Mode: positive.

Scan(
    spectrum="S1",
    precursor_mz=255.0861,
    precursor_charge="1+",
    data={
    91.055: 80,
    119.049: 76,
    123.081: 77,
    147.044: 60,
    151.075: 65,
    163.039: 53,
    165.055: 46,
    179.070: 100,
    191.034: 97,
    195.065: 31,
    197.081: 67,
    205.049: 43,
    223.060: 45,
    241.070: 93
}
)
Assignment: Likely formula C12H14O6 ([M+H]+, ion C12H15O6+). (p = 0.95). Retention 194 s.
Peaks: 91.055: C7H7+ | 119.049: C8H7O+ | 123.081: C8H11O+ | 147.044: C9H7O2+ | 151.075: C9H11O2+ | 163.039: C9H7O3+ (loss of C3H8O3) | 165.055: C9H9O3+ (loss of C3H6O3) | 179.070: C10H11O3+ (loss of C2H4O3) | 191.034: C10H7O4+ (loss of C2H8O2) | 195.065: C10H11O4+ (loss of C2H4O2) | 197.081: C10H13O4+ (loss of C2H2O2) | 205.049: C11H9O4+ (loss of CH6O2) | 223.060: C11H11O5+ (loss of CH4O) | 241.070: C11H13O6+ (loss of CH2)

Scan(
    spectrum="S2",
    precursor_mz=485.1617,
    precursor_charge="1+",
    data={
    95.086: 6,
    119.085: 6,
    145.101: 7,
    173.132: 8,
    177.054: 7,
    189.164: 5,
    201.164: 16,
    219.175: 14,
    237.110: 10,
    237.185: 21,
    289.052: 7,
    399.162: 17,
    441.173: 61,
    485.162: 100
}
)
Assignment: Likely formula C20H30O12 ([M+Na]+, ion C20H30NaO12+). (p = 0.92). Retention 207 s.
Peaks: 95.086: C7H11+ | 119.085: C9H11+ | 145.101: C11H13+ | 173.132: C13H17+ | 177.054: C10H9O3+ | 189.164: C14H21+ | 201.164: C15H21+ | 219.175: C15H23O+ | 237.110: C11H18NaO4+ | 237.185: C15H25O2+ | 441.173: C19H30NaO10+ (loss of CO2) | 485.162: C20H30NaO12+ precursor

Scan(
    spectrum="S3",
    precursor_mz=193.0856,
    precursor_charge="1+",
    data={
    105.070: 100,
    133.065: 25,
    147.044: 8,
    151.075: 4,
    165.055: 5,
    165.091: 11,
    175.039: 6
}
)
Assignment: Composition C11H13O3+; not identified further. (p = 0.99). Retention 195 s.
Peaks: 105.070: C8H9+ (loss of C3H4O3) | 133.065: C9H9O+ (loss of C2H4O2) | 147.044: C9H7O2+ (loss of C2H6O) | 151.075: C9H11O2+ (loss of C2H2O) | 165.055: C9H9O3+ (loss of C2H4) | 165.091: C10H13O2+ (loss of CO)

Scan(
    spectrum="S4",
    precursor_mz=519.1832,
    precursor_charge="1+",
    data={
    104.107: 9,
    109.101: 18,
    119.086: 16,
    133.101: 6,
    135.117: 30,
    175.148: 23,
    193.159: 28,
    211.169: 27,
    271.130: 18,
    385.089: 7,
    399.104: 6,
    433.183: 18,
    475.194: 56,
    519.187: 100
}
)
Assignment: Likely formula C24H32O11 ([M+Na]+, ion C24H32NaO11+). (p = 0.94). Retention 210 s.
Peaks: 109.101: C8H13+ | 119.086: C9H11+ | 133.101: C10H13+ | 135.117: C10H15+ | 175.148: C13H19+ | 193.159: C13H21O+ | 211.169: C13H23O2+ | 271.130: C15H20NaO3+ | 385.089: C18H18NaO8+ | 433.183: C21H30NaO8+ (loss of C3H2O3) | 475.194: C23H32NaO9+ (loss of CO2) | 519.187: C24H32NaO11+ precursor

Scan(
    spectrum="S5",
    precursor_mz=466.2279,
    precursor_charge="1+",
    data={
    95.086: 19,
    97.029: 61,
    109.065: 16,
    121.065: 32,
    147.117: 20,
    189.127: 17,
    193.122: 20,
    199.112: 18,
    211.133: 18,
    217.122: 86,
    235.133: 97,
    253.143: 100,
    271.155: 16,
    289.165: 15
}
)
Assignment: Likely formula C20H32O11 ([M+NH4]+, ion C20H36NO11+). (p = 0.94). Retention 206 s.
Peaks: 95.086: C7H11+ | 97.029: C5H5O2+ | 109.065: C7H9O+ | 121.065: C8H9O+ | 147.117: C11H15+ | 189.127: C13H17O+ | 193.122: C12H17O2+ | 199.112: C14H15O+ | 211.133: C12H19O3+ | 217.122: C14H17O2+ | 235.133: C14H19O3+ | 253.143: C14H21O4+ | 271.155: C14H23O5+ | 289.165: C14H25O6+

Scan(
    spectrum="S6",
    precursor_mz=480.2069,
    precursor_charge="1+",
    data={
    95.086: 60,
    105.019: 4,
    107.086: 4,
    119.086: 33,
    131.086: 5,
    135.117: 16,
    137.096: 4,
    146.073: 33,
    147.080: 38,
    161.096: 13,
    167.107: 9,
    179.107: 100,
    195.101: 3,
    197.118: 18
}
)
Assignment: Tentative composition C20H34NO12+. (p = 0.52). Retention 205 s.
Peaks: 95.086: C7H11+ | 105.019: C3H5O4+ | 107.086: C8H11+ | 119.086: C9H11+ | 131.086: C10H11+ | 135.117: C10H15+ | 137.096: C9H13O+ | 146.073: C10H10O+• | 147.080: C10H11O+ | 161.096: C11H13O+ | 167.107: C10H15O2+ | 179.107: C11H15O2+ | 197.118: C11H17O3+

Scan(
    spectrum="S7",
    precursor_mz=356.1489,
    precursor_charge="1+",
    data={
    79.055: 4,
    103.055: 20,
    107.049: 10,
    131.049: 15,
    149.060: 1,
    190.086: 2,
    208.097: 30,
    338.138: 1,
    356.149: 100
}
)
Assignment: Likely formula C20H21NO5 ([M+H]+, ion C20H22NO5+). (p = 0.71). Retention 207 s.
Peaks: 79.055: C6H7+ | 103.055: C8H7+ | 107.049: C7H7O+ | 131.049: C9H7O+ | 149.060: C9H9O2+ | 190.086: C11H12NO2+ | 208.097: C11H14NO3+ | 356.149: C20H22NO5+ precursor

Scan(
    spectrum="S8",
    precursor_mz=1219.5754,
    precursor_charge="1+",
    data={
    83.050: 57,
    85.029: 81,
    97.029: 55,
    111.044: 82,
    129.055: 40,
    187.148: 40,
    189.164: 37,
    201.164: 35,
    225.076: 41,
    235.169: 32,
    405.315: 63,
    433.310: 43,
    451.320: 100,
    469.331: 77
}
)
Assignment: Composition C58H91O27+; not identified further. Likely class: Prenol lipids. (p = 0.99). Retention 239 s.
Peaks: 83.050: C5H7O+ | 85.029: C4H5O2+ | 97.029: C5H5O2+ | 111.044: C6H7O2+ | 129.055: C6H9O3+ | 187.148: C14H19+ | 189.164: C14H21+ | 201.164: C15H21+ | 225.076: C11H13O5+ | 235.169: C15H23O2+ | 405.315: C29H41O+ | 433.310: C30H41O2+ | 451.320: C30H43O3+ | 469.331: C30H45O4+

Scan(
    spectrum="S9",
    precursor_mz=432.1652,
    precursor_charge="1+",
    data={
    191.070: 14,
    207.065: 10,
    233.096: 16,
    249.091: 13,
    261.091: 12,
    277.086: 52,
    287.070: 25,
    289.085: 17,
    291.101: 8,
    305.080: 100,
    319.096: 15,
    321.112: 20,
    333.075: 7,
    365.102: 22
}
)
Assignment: Composition C22H26NO8+; not identified further. This ion alone may not settle the call. (p = 0.93). Retention 273 s.
Peaks: 191.070: C11H11O3+ | 207.065: C11H11O4+ | 233.096: C17H13O+ | 249.091: C17H13O2+ | 287.070: C19H11O3+ | 291.101: C19H15O3+ | 305.080: C19H13O4+ | 321.112: C20H17O4+ | 365.102: C21H17O6+ (loss of CH9NO2)

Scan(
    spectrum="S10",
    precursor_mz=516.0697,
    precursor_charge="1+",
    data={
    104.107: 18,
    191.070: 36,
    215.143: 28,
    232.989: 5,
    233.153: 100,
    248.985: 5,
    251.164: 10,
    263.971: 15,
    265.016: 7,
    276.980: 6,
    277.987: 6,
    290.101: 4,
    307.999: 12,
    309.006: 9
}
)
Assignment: Unassigned. Retention 203 s.

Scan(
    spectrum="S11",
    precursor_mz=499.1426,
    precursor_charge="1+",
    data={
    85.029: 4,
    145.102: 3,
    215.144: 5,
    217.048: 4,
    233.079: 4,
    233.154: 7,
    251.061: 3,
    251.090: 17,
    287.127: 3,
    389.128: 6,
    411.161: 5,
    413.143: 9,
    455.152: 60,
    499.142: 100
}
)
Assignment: Likely formula C20H28O13 ([M+Na]+, ion C20H28NaO13+). (p = 0.94). Retention 208 s.
Peaks: 85.029: C4H5O2+ | 145.102: C11H13+ | 215.144: C15H19O+ | 217.048: C10H10NaO4+ | 233.079: C11H14NaO4+ | 233.154: C15H21O2+ | 251.090: C11H16NaO5+ | 413.143: C17H26NaO10+ (loss of C3H2O3) | 455.152: C19H28NaO11+ (loss of CO2) | 499.142: C20H28NaO13+ precursor

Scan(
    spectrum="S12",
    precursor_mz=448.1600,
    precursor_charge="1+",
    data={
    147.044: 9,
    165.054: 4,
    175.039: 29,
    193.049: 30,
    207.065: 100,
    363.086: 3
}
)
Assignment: Tentative composition C22H26NO9+. (p = 0.73). Retention 271 s.
Peaks: 147.044: C9H7O2+ | 175.039: C10H7O3+ | 193.049: C10H9O4+ | 207.065: C11H11O4+

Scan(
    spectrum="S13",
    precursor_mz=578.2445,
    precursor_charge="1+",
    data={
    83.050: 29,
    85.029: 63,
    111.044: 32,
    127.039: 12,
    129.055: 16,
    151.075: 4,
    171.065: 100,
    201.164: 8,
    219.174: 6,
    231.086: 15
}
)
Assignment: Likely formula C25H36O14 ([M+NH4]+, ion C25H40NO14+). (p = 0.98). Retention 216 s.
Peaks: 83.050: C5H7O+ | 85.029: C4H5O2+ | 111.044: C6H7O2+ | 127.039: C6H7O3+ | 129.055: C6H9O3+ | 151.075: C9H11O2+ | 171.065: C8H11O4+ | 201.164: C15H21+ | 219.174: C15H23O+ | 231.086: C10H15O6+

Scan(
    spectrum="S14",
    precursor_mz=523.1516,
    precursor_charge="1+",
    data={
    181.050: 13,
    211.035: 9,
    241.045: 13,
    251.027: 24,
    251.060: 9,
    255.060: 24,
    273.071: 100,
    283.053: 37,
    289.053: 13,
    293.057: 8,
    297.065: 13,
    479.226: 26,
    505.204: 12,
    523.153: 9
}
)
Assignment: No annotation. Retention 210 s.

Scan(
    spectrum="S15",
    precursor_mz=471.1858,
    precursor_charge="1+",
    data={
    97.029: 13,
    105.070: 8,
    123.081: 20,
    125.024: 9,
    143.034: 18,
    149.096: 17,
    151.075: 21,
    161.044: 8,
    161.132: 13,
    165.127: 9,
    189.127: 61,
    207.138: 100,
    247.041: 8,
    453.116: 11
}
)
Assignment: Composition C22H31O11+; not identified further. (p = 0.98). Retention 216 s.
Peaks: 97.029: C5H5O2+ | 105.070: C8H9+ | 123.081: C8H11O+ | 125.024: C6H5O3+ | 143.034: C6H7O4+ | 149.096: C10H13O+ | 151.075: C9H11O2+ | 161.044: C6H9O5+ | 161.132: C12H17+ | 165.127: C11H17O+ | 189.127: C13H17O+ | 207.138: C13H19O2+

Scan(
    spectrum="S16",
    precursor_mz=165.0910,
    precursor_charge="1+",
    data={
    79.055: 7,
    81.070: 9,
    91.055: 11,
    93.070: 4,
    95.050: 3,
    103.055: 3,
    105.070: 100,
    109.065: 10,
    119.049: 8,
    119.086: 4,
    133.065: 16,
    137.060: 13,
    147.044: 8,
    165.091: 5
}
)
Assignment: Composition C10H13O2+; not identified further. (p = 1.00). Retention 193 s.
Peaks: 79.055: C6H7+ (loss of C4H6O2) | 81.070: C6H9+ (loss of C4H4O2) | 91.055: C7H7+ (loss of C3H6O2) | 93.070: C7H9+ (loss of C3H4O2) | 105.070: C8H9+ (loss of C2H4O2) | 109.065: C7H9O+ (loss of C3H4O) | 119.049: C8H7O+ (loss of C2H6O) | 133.065: C9H9O+ (loss of CH4O) | 137.060: C8H9O2+ (loss of C2H4) | 165.091: C10H13O2+ precursor

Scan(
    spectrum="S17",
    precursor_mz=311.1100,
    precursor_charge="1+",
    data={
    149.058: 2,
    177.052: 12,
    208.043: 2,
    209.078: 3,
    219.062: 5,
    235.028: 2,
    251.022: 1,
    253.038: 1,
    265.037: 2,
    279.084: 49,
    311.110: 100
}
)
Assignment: Likely formula C13H20O7 ([M+Na]+, ion C13H20NaO7+). (p = 0.98). Retention 215 s.
Peaks: 177.052: C8H10NaO3+ | 209.078: C9H14NaO4+ | 219.062: C10H12NaO4+ (loss of C3H8O3) | 279.084: C12H16NaO6+ (loss of CH4O) | 311.110: C13H20NaO7+ precursor

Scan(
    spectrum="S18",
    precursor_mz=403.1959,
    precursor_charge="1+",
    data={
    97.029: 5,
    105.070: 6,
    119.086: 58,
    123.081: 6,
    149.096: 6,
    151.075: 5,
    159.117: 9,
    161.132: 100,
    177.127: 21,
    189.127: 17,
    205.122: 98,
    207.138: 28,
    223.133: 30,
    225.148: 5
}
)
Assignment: Composition C19H31O9+; not identified further. (p = 0.98). Retention 192 s.
Peaks: 97.029: C5H5O2+ | 105.070: C8H9+ | 119.086: C9H11+ | 123.081: C8H11O+ | 149.096: C10H13O+ | 151.075: C9H11O2+ | 159.117: C12H15+ | 161.132: C12H17+ | 177.127: C12H17O+ | 189.127: C13H17O+ | 205.122: C13H17O2+ | 207.138: C13H19O2+ | 223.133: C13H19O3+ | 225.148: C13H21O3+

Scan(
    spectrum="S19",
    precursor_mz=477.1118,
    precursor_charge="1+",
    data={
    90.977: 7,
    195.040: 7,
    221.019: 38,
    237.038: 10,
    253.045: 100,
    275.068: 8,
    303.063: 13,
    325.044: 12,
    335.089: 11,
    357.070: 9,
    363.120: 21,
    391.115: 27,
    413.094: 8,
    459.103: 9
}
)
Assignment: No annotation. Retention 260 s.

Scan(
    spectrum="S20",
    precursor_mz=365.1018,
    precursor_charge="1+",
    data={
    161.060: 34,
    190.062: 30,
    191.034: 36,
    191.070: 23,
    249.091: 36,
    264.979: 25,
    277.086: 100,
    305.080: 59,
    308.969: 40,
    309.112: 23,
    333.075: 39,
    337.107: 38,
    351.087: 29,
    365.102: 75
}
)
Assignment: Composition C21H17O6+; not identified further. (p = 0.99). Retention 266 s.
Peaks: 161.060: C10H9O2+ | 190.062: C11H10O3+• | 191.034: C10H7O4+ | 191.070: C11H11O3+ | 249.091: C17H13O2+ | 277.086: C18H13O3+ (loss of C3H4O3) | 333.075: C20H13O5+ (loss of CH4O) | 351.087: C20H15O6+ (loss of CH2) | 365.102: C21H17O6+ precursor

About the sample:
Species: Stachytarpheta cayennensis
Acquired on: Q Exactive
Extract: methanol-water (4:1)
Latitude and longitude as deposited: 21.63 N, 158.05 W
Material: plant
Method: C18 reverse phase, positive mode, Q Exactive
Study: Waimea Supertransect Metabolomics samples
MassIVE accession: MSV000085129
